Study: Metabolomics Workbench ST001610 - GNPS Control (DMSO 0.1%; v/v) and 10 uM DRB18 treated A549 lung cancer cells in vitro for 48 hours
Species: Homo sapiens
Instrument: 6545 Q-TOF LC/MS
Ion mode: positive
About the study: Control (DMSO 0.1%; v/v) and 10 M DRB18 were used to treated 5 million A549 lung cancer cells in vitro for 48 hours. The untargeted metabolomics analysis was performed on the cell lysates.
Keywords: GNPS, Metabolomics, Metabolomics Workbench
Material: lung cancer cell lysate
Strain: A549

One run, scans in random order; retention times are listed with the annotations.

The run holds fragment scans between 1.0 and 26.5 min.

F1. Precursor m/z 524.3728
60.080 = 0.08 <C3H10N+>; 104.107 = 1.00 <C5H14NO+>; 166.067 = 0.04; 184.075 = 0.98 <C12H10NO+>; 185.076 = 0.16; 186.079 = 0.04; 341.306 = 0.13 <C21H41O3+>; 355.284 = 0.04 <C21H39O4+>; 506.363 = 0.06; 524.370 = 0.22 <precursor>
-> LPC 18:0, C26H54NO7P, [M+H]+; lysophosphatidylcholine by its class-specific fragments. Branching and the place of the chain on the backbone are not determined. Eluted at 13.8 min.

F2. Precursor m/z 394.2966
60.080 = 0.16 <C3H10N+>; 69.069 = 0.04 <C5H9+>; 81.068 = 0.21; 85.029 = 1.00 <C4H5O2+>; 95.085 = 0.16 <C7H11+>; 109.102 = 0.09; 123.115 = 0.05; 133.101 = 0.04 <C10H13+>; 394.295 = 0.49 <precursor>
-> Composition C23H40NO4+; not identified further. Class: Fatty Acyls. (p = 1.00). Eluted at 14.2 min.

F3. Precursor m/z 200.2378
57.069 = 1.00 <C4H9+>; 71.085 = 0.35 <C5H11+>; 79.052 = 0.06; 85.026 = 0.07; 85.100 = 0.07; 159.154 = 0.06; 200.238 = 0.72 <precursor>
-> Composition C13H30N+; not identified further. Class: Organonitrogen compounds. (p = 1.00). Eluted at 14.0 min.

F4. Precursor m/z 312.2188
60.081 = 0.12 <C3H10N+>; 67.055 = 0.06 <C5H7+>; 85.028 = 1.00 <C4H5O2+>; 109.100 = 0.08 <C8H13+>; 133.100 = 0.11 <C10H13+>; 151.113 = 0.06; 312.220 = 0.15 <precursor>
-> [M+H]+ of CAR 10:2, C17H29NO4 (rule-based lipid annotation). Eluted at 12.2 min.

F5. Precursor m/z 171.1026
55.018 = 0.06 <C3H3O+>; 55.054 = 1.00 <C4H7+>; 56.056 = 0.05; 69.070 = 0.07 <C5H9+>; 79.056 = 0.05; 81.068 = 0.08; 83.086 = 0.33 <C6H11+ loss of C3H4O3>; 97.101 = 0.21 <C7H13+ loss of C2H2O3>; 107.084 = 0.06; 125.094 = 0.06
-> Likely formula C9H14O3 ([M+H]+, ion C9H15O3+). Class: Lactones. (p = 0.75). Eluted at 10.5 min.

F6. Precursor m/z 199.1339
55.054 = 0.32 <C4H7+>; 57.069 = 0.46 <C4H9+>; 67.055 = 0.19 <C5H7+>; 69.070 = 1.00 <C5H9+>; 79.054 = 0.36 <C6H7+>; 87.041 = 0.24; 93.069 = 0.26 <C7H9+>; 97.065 = 0.19 <C6H9O+>; 107.082 = 0.16; 111.120 = 0.17
-> Composition C11H19O3+; not identified further. (p = 1.00). Eluted at 12.7 min.

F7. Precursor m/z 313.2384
85.029 = 1.00 <C4H5O2+>; 93.069 = 0.36 <C7H9+>; 97.100 = 0.64; 99.081 = 0.69 <C6H11O+>; 109.100 = 0.57 <C8H13+>; 123.076 = 0.34; 141.127 = 0.50 <C9H17O+>; 151.110 = 0.31; 169.123 = 0.35 <C10H17O2+>; 277.218 = 0.63
-> Composition C18H33O4+; not identified further. (p = 0.98). Eluted at 13.8 min.

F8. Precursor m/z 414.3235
60.080 = 0.22 <C3H10N+>; 69.071 = 0.07 <C5H9+>; 83.086 = 0.06 <C6H11+>; 85.028 = 1.00 <C4H5O2+>; 119.086 = 0.57 <C9H11+>; 120.088 = 0.11; 135.080 = 0.08 <C9H11O+>; 144.103 = 0.10 <C7H14NO2+>; 145.050 = 0.15 <C6H9O4+>; 414.324 = 0.46 <precursor>
-> CAR 16:1;O, C23H43NO5, [M+H]+; acylcarnitine by its class-specific fragments. The places of the oxygens and of any double bond are not determined. Eluted at 14.2 min.

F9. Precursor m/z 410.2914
60.082 = 0.23 <C3H10N+>; 69.068 = 0.07; 85.027 = 1.00; 95.085 = 0.22 <C7H11+>; 107.086 = 0.07 <C8H11+>; 109.102 = 0.07 <C8H13+>; 144.102 = 0.11 <C7H14NO2+>; 145.051 = 0.07; 189.160 = 0.07; 410.292 = 0.72 <precursor>
-> [M+H]+ of CAR 16:3;O, C23H39NO5 (rule-based lipid annotation). Eluted at 13.8 min.

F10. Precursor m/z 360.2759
60.080 = 0.13 <C3H10N+>; 85.028 = 1.00 <C4H5O2+>; 103.038 = 0.05 <C4H7O3+>; 144.101 = 0.07; 145.049 = 0.12 <C6H9O4+>; 181.159 = 0.04 <C12H21O+>; 360.277 = 0.42 <precursor>
-> [M+H]+ of CAR 12:0;O, C19H37NO5 (rule-based lipid annotation). Eluted at 13.5 min.

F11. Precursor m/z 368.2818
60.081 = 0.15 <C3H10N+>; 69.070 = 0.05 <C5H9+>; 85.028 = 1.00 <C4H5O2+>; 86.031 = 0.05; 189.164 = 0.05 <C14H21+>; 368.281 = 0.23 <precursor>
-> Composition C21H38NO4+; not identified further. Class: Fatty Acyls. (p = 1.00). Eluted at 14.1 min.

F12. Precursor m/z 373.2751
81.070 = 0.10 <C6H9+>; 95.088 = 0.09; 101.059 = 0.10 <C5H9O2+>; 145.101 = 0.09 <C11H13+>; 161.133 = 0.09 <C12H17+>; 199.149 = 0.08 <C15H19+>; 245.157 = 0.13; 319.240 = 0.08 <C24H31+ loss of 3 H2O>; 355.263 = 1.00 <C24H35O2+ loss of H2O>; 356.264 = 0.43
-> Composition C24H37O3+; not identified further. Class: Steroids and steroid derivatives. (p = 0.99). Eluted at 14.0 min.

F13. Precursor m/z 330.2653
60.080 = 0.21 <C3H10N+>; 85.028 = 1.00 <C4H5O2+>; 86.030 = 0.05; 135.118 = 0.06 <C10H15+>; 153.088 = 0.05; 251.202 = 0.05 <C16H27O2+ loss of C2H9NO2>; 271.191 = 0.06 <C15H27O4+ loss of C3H9N>; 330.267 = 0.21 <precursor>
-> Level 3: CAR 11:0 | C18H35NO4 | [M+H]+. Eluted at 13.9 min.

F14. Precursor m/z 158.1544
57.069 = 0.60 <C4H9+>; 58.073 = 0.05; 74.059 = 0.07 <C3H8NO+ loss of C6H12>; 102.091 = 1.00 <C5H12NO+ loss of C4H8>; 116.100 = 0.07; 158.155 = 0.59 <precursor>
-> Likely formula C9H19NO ([M+H]+, ion C9H20NO+). (p = 0.96). Eluted at 14.0 min.

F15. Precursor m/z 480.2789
126.022 = 1.00 <C2H8NO3S+>; 127.025 = 0.15; 128.020 = 0.14; 149.131 = 0.13; 159.118 = 0.13 <C12H15+>; 161.134 = 0.15; 337.255 = 0.25 <C21H37OS+>; 338.251 = 0.10 <C20H36NOS+>; 462.265 = 0.25 <C26H40NO4S+ loss of H2O>; 480.277 = 0.13 <precursor>
-> Composition C26H42NO5S+; not identified further. (p = 0.96). Eluted at 11.5 min.

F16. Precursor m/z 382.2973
60.081 = 0.33 <C3H10N+>; 69.069 = 0.65 <C5H9+>; 85.029 = 1.00 <C4H5O2+>; 109.101 = 0.21 <C8H13+>; 123.115 = 0.14; 144.103 = 0.14 <C7H14NO2+>; 153.128 = 0.13 <C10H17O+>; 203.178 = 0.11 <C15H23+>; 255.155 = 0.13; 382.295 = 0.56 <precursor>
-> Composition C22H40NO4+; not identified further. (p = 1.00). Eluted at 14.1 min.

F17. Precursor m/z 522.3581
104.107 = 0.78 <C5H14NO+>; 184.074 = 1.00 <C5H15NO4P+>; 185.074 = 0.04; 522.357 = 0.05 <precursor>
-> [M+H]+ of LPC 18:1, C26H52NO7P (rule-based lipid annotation). Double-bond position and branching are not determined. Eluted at 13.9 min.

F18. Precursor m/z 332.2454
60.081 = 0.10 <C3H10N+>; 85.028 = 1.00 <C4H5O2+>; 111.043 = 0.07; 135.118 = 0.06; 144.099 = 0.08; 145.050 = 0.12 <C6H9O4+>; 255.157 = 0.05; 273.170 = 0.05 <C14H25O5+ loss of C3H9N>; 332.244 = 0.31 <precursor>
-> CAR 10:0;O, C17H33NO5, [M+H]+; acylcarnitine by its class-specific fragments. Only the carbons, unsaturation and extra oxygens of the chain are known. Eluted at 11.8 min.

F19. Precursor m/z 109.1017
55.053 = 0.10; 65.040 = 0.07; 66.037 = 0.07; 67.054 = 1.00 <C5H7+ loss of C3H6>; 68.058 = 0.10; 69.070 = 0.13 <C5H9+ loss of C3H4>; 81.069 = 0.25 <C6H9+ loss of C2H4>; 82.075 = 0.09; 93.066 = 0.08; 109.102 = 0.31 <precursor>
-> Composition C8H13+; not identified further. Another ion of the same compound would help confirm this. (p = 0.98). Eluted at 9.9 min.

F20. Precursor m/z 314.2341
60.081 = 0.13 <C3H10N+>; 85.028 = 1.00 <C4H5O2+>; 86.032 = 0.08; 135.117 = 0.07 <C10H15+>; 144.104 = 0.05; 153.128 = 0.06 <C10H17O+>; 255.159 = 0.05 <C14H23O4+ loss of C3H9N>; 314.230 = 0.18 <precursor>
-> Lipid: CAR 10:1 (C17H31NO4, [M+H]+). Double-bond position and branching are not determined. Eluted at 12.8 min.

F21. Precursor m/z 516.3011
126.022 = 1.00 <C2H8NO3S+>; 159.117 = 0.09 <C12H15+>; 161.133 = 0.11 <C12H17+>; 208.066 = 0.14; 337.255 = 0.33 <C21H37OS+>; 355.266 = 0.16 <C21H39O2S+>; 356.262 = 0.11 <C20H38NO2S+>; 462.271 = 0.36; 463.267 = 0.15; 480.278 = 0.10 <C26H42NO5S+ loss of 2 H2O>
-> Likely formula C26H45NO7S ([M+H]+, ion C26H46NO7S+). Class: Steroids and steroid derivatives. (p = 0.93). Eluted at 11.2 min.
Possible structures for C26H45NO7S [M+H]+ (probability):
taurohyocholic acid, CC(CCC(=O)NCCS(=O)(=O)O)C1CCC2C3C(O)C(O)C4CC(O)CCC4(C)C3CCC12C 0.30
CC(CCC(=O)NCCS(=O)(=O)O)C1CCC2C3(O)CCC4CC(O)CCC4(C)C3CC(O)C12C 0.05
CC(CCC(=O)NCCS(=O)(=O)O)C1CCC2C3CC(O)C4CC(O)CCC4(C)C3CC(O)C12C 0.03
something else 0.62

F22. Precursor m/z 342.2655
57.069 = 0.05 <C4H9+>; 60.081 = 0.12 <C3H10N+>; 85.029 = 1.00 <C4H5O2+>; 179.144 = 0.06 <C12H19O+>; 283.191 = 0.07 <C16H27O4+ loss of C3H9N>; 342.266 = 0.20 <precursor>
-> CAR 12:1, C19H35NO4, [M+H]+; acylcarnitine by its class-specific fragments. Double-bond position and branching are not determined. Eluted at 13.8 min.

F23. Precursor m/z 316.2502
60.081 = 0.11 <C3H10N+>; 85.029 = 1.00 <C4H5O2+>; 155.143 = 0.05 <C10H19O+>; 257.176 = 0.08; 316.250 = 0.20 <precursor>
-> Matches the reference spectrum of CAR 10:0: C17H33NO4, ion [M+H]+. (acylcarnitine). Eluted at 13.5 min.

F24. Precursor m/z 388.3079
60.082 = 0.22 <C3H10N+>; 85.028 = 1.00 <C4H5O2+>; 95.084 = 0.09; 103.038 = 0.09 <C4H7O3+>; 121.100 = 0.14; 135.117 = 0.12 <C10H15+>; 144.102 = 0.10 <C7H14NO2+>; 191.182 = 0.17; 311.222 = 0.09 <C18H31O4+ loss of C3H11NO>; 388.304 = 0.66 <precursor>
-> CAR 14:0;O, C21H41NO5, [M+H]+; acylcarnitine by its class-specific fragments. Eluted at 13.8 min.

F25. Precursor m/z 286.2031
60.080 = 0.14 <C3H10N+>; 85.029 = 1.00 <C4H5O2+>; 86.032 = 0.07; 125.097 = 0.05 <C8H13O+>; 227.130 = 0.05; 286.204 = 0.13 <precursor>
-> Composition C15H28NO4+; not identified further. Class: Fatty Acyls. (p = 1.00). Eluted at 11.0 min.

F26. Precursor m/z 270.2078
83.085 = 0.09 <C6H11+>; 98.098 = 0.05; 100.112 = 0.15 <C6H14N+>; 124.112 = 0.14 <C8H14N+>; 152.108 = 1.00 <C9H14NO+>; 153.093 = 0.04; 153.110 = 0.12; 170.118 = 0.05 <C9H16NO2+>; 252.198 = 0.14
-> Likely formula C15H27NO3 ([M+H]+, ion C15H28NO3+). Class: Fatty Acyls. (p = 0.94). Eluted at 13.2 min.

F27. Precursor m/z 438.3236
60.081 = 0.18 <C3H10N+>; 85.028 = 1.00 <C4H5O2+>; 95.085 = 0.12 <C7H11+>; 107.084 = 0.09; 144.102 = 0.17 <C7H14NO2+>; 145.050 = 0.10 <C6H9O4+>; 147.114 = 0.17; 171.113 = 0.07; 177.162 = 0.07; 438.324 = 0.81 <precursor>
-> Lipid: CAR 18:3;O (C25H43NO5, [M+H]+). The places of the oxygens and of any double bond are not determined. Eluted at 14.3 min.

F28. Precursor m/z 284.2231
83.085 = 0.07 <C6H11+>; 100.112 = 0.18 <C6H14N+>; 121.102 = 0.11; 138.128 = 0.19 <C9H16N+>; 139.130 = 0.09; 156.132 = 0.06; 166.123 = 1.00 <C10H16NO+>; 167.127 = 0.12; 184.132 = 0.06 <C10H18NO2+>; 266.210 = 0.09 <C16H28NO2+ loss of H2O>
-> Likely formula C16H29NO3 ([M+H]+, ion C16H30NO3+). (p = 0.76). Eluted at 13.8 min.

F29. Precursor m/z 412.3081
60.081 = 0.24 <C3H10N+>; 83.085 = 0.05 <C6H11+>; 85.028 = 1.00 <C4H5O2+>; 95.085 = 0.08 <C7H11+>; 107.082 = 0.05; 109.100 = 0.06; 144.102 = 0.06 <C7H14NO2+>; 145.050 = 0.12 <C6H9O4+>; 191.180 = 0.05 <C14H23+>; 412.307 = 0.58 <precursor>
-> Level 3: CAR 16:2;O | C23H41NO5 | [M+H]+. The places of the oxygens and of any double bond are not determined. Eluted at 14.0 min.

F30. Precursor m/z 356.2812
60.082 = 0.18; 69.070 = 0.11 <C5H9+>; 83.086 = 0.05 <C6H11+>; 85.029 = 1.00 <C4H5O2+>; 86.032 = 0.08; 97.101 = 0.08 <C7H13+>; 144.102 = 0.06 <C7H14NO2+>; 177.165 = 0.05 <C13H21+>; 297.209 = 0.10; 356.280 = 0.31 <precursor>
-> Composition C20H38NO4+; not identified further. Class: Fatty Acyls. (p = 1.00). Eluted at 14.1 min.
